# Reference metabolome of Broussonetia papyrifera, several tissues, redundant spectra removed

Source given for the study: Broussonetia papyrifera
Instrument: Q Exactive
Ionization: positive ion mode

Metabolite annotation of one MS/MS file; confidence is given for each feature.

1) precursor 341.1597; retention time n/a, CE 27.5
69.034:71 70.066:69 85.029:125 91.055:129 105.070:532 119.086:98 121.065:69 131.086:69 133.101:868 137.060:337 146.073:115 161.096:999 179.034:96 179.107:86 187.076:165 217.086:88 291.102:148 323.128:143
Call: Ion formula C17H25O7+; adduct and structure open. Confidence 0.99.
Peak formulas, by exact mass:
- 69.034 C4H5O+
- 85.029 C4H5O2+
- 91.055 C7H7+
- 105.070 C8H9+
- 119.086 C9H11+
- 121.065 C8H9O+
- 131.086 C10H11+
- 133.101 C10H13+
- 137.060 C8H9O2+
- 146.073 C10H10O+•
- 161.096 C11H13O+ loss of C6H12O6
- 179.034 C9H7O4+ loss of C8H18O3
- 179.107 C11H15O2+ loss of C6H10O5
- 187.076 C12H11O2+ loss of C5H14O5

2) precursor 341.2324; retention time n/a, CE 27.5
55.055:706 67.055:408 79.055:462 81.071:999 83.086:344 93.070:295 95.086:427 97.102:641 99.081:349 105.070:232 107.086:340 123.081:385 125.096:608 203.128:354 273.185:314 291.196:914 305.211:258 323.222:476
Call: Ion formula C19H33O5+; adduct and structure open. Confidence 0.98.
Peak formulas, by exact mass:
- 55.055 C4H7+
- 67.055 C5H7+
- 79.055 C6H7+
- 81.071 C6H9+
- 83.086 C6H11+
- 93.070 C7H9+
- 95.086 C7H11+
- 97.102 C7H13+
- 99.081 C6H11O+
- 105.070 C8H9+
- 107.086 C8H11+
- 123.081 C8H11O+
- 125.096 C8H13O+
- 203.128 C10H19O4+ loss of C9H14O
- 291.196 C18H27O3+ loss of CH6O2
- 323.222 C19H31O4+ loss of H2O

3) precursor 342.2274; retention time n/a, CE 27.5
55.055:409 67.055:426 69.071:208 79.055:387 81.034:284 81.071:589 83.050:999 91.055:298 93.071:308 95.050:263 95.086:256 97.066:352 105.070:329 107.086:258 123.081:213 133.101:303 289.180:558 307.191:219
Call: Ion C18H32NO5+, likely [M+NH4]+ of C18H28O5; structure open. Confidence 0.97.
Peak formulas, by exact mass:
- 55.055 C4H7+
- 67.055 C5H7+
- 69.071 C5H9+
- 79.055 C6H7+
- 81.034 C5H5O+
- 81.071 C6H9+
- 83.050 C5H7O+
- 91.055 C7H7+
- 93.071 C7H9+
- 95.050 C6H7O+
- 95.086 C7H11+
- 97.066 C6H9O+
- 105.070 C8H9+
- 107.086 C8H11+
- 123.081 C8H11O+
- 133.101 C10H13+
- 307.191 C18H27O4+ loss of H2O + NH3

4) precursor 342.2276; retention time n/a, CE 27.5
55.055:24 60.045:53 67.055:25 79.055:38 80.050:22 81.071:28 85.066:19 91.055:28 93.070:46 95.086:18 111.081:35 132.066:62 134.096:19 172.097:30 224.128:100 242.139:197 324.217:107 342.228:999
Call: Ion C18H32NO5+, likely [M+H]+ of C18H31NO5; structure open. Confidence 0.84.
Peak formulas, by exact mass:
- 55.055 C4H7+
- 60.045 C2H6NO+
- 67.055 C5H7+
- 79.055 C6H7+
- 80.050 C5H6N+
- 81.071 C6H9+
- 85.066 C5H9O+
- 91.055 C7H7+
- 93.070 C7H9+
- 95.086 C7H11+
- 111.081 C7H11O+
- 132.066 C5H10NO3+
- 134.096 C9H12N+
- 172.097 C8H14NO3+ loss of C10H18O2
- 224.128 C12H18NO3+ loss of C6H14O2
- 242.139 C12H20NO4+ loss of C6H12O
- 324.217 C18H30NO4+ loss of H2O
- 342.228 C18H32NO5+ precursor

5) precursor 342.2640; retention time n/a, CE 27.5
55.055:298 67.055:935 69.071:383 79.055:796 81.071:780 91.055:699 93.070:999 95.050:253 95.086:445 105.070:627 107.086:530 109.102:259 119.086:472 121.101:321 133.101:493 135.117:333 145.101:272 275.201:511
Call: Ion C19H36NO4+, likely [M+NH4]+ of C19H32O4; structure open. Confidence 0.98.
Peak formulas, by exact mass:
- 55.055 C4H7+
- 67.055 C5H7+
- 69.071 C5H9+
- 79.055 C6H7+
- 81.071 C6H9+
- 91.055 C7H7+
- 93.070 C7H9+
- 95.050 C6H7O+
- 95.086 C7H11+
- 105.070 C8H9+
- 107.086 C8H11+
- 109.102 C8H13+
- 119.086 C9H11+
- 121.101 C9H13+
- 133.101 C10H13+
- 135.117 C10H15+
- 145.101 C11H13+ loss of C8H23NO4
- 275.201 C18H27O2+ loss of CH9NO2
